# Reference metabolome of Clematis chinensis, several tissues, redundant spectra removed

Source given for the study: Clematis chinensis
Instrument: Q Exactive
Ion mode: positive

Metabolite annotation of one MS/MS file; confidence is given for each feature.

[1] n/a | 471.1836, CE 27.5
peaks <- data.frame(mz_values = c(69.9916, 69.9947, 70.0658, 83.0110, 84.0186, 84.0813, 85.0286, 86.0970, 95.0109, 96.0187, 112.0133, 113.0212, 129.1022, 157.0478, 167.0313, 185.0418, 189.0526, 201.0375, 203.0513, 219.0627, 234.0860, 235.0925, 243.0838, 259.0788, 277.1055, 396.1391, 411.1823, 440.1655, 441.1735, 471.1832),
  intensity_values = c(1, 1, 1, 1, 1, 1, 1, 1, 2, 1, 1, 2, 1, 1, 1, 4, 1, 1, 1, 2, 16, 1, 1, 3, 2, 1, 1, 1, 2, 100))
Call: Ion C20H32NaO11+, likely [M+Na]+ of C20H32O11; structure open. Class: Benzene and substituted derivatives.
Chance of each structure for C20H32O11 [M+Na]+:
COc1cc(CCCO)cc(OC)c1OC(CO)COC1OC(CO)C(O)C(O)C1O (in silico), p=0.19
COc1cc(OC(CO)COC2OC(CO)C(O)C(O)C2O)c(OC)cc1CCCO, p=0.13
other, p=0.68
Peaks:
95.0109: C3H4NaO2+
113.0212: C3H6NaO3+
167.0313: C6H8NaO4+
185.0418: C6H10NaO5+
189.0526: C9H10NaO3+
201.0375: C6H10NaO6+
219.0627: C10H12NaO4+
234.0860: C11H15NaO4+•
259.0788: C9H16NaO7+
277.1055: C13H18NaO5+
441.1735: C19H30NaO10+ (loss of CH2O)
471.1832: C20H32NaO11+ (precursor)

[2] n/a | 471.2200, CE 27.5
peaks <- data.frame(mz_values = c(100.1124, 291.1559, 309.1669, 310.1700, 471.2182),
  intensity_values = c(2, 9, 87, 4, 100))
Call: Ion C21H36NaO10+, likely [M+Na]+ of C21H36O10; structure open.
Peaks:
291.1559: C15H24NaO4+
309.1669: C15H26NaO5+
471.2182: C21H36NaO10+ (precursor)

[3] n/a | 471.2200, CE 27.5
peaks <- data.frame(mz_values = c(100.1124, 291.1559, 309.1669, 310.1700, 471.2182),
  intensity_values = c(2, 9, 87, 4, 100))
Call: Ion C21H36NaO10+, likely [M+Na]+ of C21H36O10; structure open.
Peaks:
291.1559: C15H24NaO4+
309.1669: C15H26NaO5+
471.2182: C21H36NaO10+ (precursor)

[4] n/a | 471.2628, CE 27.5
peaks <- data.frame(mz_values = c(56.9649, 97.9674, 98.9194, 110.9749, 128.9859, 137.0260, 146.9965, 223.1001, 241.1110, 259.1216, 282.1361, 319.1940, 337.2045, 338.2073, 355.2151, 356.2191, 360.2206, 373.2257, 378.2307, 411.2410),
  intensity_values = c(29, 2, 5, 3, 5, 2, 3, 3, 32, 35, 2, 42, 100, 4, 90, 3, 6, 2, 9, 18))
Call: Unknown.

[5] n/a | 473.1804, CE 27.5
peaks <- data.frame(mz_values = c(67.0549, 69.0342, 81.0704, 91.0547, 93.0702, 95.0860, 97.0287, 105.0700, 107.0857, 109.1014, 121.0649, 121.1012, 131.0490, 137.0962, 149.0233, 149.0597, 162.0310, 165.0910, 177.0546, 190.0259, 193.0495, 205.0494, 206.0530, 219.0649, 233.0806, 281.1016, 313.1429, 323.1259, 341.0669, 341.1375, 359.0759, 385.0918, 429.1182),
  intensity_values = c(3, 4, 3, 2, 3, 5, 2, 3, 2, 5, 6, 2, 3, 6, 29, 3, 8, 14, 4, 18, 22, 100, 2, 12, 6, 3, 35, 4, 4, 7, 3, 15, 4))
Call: Ion formula probably C25H29O9+.
Peaks:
95.0860: C7H11+
109.1014: C8H13+
121.0649: C8H9O+
137.0962: C9H13O+
149.0233: C8H5O3+
165.0910: C10H13O2+
190.0259: C10H6O4+•
193.0495: C10H9O4+
205.0494: C11H9O4+
219.0649: C12H11O4+
233.0806: C13H13O4+
313.1429: C19H21O4+
341.1375: C20H21O5+
385.0918: C20H17O8+ (loss of C5H12O)
429.1182: C22H21O9+ (loss of C3H8)

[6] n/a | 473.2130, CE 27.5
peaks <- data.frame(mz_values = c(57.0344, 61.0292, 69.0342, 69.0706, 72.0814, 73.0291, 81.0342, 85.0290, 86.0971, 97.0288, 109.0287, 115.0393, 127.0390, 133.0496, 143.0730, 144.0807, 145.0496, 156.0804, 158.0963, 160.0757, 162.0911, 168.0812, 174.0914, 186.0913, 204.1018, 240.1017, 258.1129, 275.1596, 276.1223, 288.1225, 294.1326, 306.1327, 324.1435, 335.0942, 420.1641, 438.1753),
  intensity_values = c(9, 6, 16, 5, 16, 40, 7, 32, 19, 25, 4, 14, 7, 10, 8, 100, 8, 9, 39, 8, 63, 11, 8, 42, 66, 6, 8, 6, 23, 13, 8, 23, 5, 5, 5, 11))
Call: Ion C21H33N2O10+, likely [M+NH4]+ of C21H29NO10; structure open.
Peaks:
57.0344: C3H5O+
61.0292: C2H5O2+
69.0342: C4H5O+
69.0706: C5H9+
72.0814: C4H10N+
73.0291: C3H5O2+
81.0342: C5H5O+
85.0290: C4H5O2+
86.0971: C5H12N+
97.0288: C5H5O2+
109.0287: C6H5O2+
115.0393: C5H7O3+
127.0390: C6H7O3+
133.0496: C5H9O4+
144.0807: C10H10N+
145.0496: C6H9O4+
156.0804: C11H10N+
158.0963: C11H12N+
160.0757: C10H10NO+
162.0911: C10H12NO+
168.0812: C12H10N+
174.0914: C11H12NO+
186.0913: C12H12NO+
204.1018: C12H14NO2+
240.1017: C15H14NO2+
258.1129: C15H16NO3+
275.1596: C12H23N2O5+
276.1223: C15H18NO4+
294.1326: C15H20NO5+
306.1327: C16H20NO5+
324.1435: C16H22NO6+
420.1641: C21H26NO8+ (loss of 2 H2O + NH3)
438.1753: C21H28NO9+ (loss of H2O + NH3)

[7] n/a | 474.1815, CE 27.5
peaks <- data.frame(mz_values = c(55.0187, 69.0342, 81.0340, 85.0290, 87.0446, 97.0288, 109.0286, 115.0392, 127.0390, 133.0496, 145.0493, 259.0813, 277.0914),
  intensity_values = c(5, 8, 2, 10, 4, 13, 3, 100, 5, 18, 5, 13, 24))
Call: Ion C17H32NO14+, likely [M+NH4]+ of C17H28O14; structure open. Class: Saccharolipids.
Chance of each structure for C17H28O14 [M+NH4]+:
O=C(O)CCCC(=O)OCC1OC(OC2(CO)OC(CO)C(O)C2O)C(O)C(O)C1O, p=0.16
other, p=0.84
Peaks:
55.0187: C3H3O+
69.0342: C4H5O+
85.0290: C4H5O2+
87.0446: C4H7O2+
97.0288: C5H5O2+
115.0392: C5H7O3+
127.0390: C6H7O3+
133.0496: C5H9O4+
145.0493: C6H9O4+
259.0813: C11H15O7+
277.0914: C11H17O8+

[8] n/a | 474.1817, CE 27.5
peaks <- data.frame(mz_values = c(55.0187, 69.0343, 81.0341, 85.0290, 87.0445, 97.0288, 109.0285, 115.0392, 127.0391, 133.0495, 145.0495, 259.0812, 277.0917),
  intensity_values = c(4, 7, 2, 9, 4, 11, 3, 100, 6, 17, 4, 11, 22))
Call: Ion C17H32NO14+, likely [M+NH4]+ of C17H28O14; structure open. Class: Saccharolipids.
Chance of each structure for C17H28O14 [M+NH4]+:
O=C(O)CCCC(=O)OCC1OC(OC2(CO)OC(CO)C(O)C2O)C(O)C(O)C1O, p=0.16
other, p=0.84
Peaks:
69.0343: C4H5O+
85.0290: C4H5O2+
97.0288: C5H5O2+
115.0392: C5H7O3+
127.0391: C6H7O3+
133.0495: C5H9O4+
145.0495: C6H9O4+
259.0812: C11H15O7+
277.0917: C11H17O8+
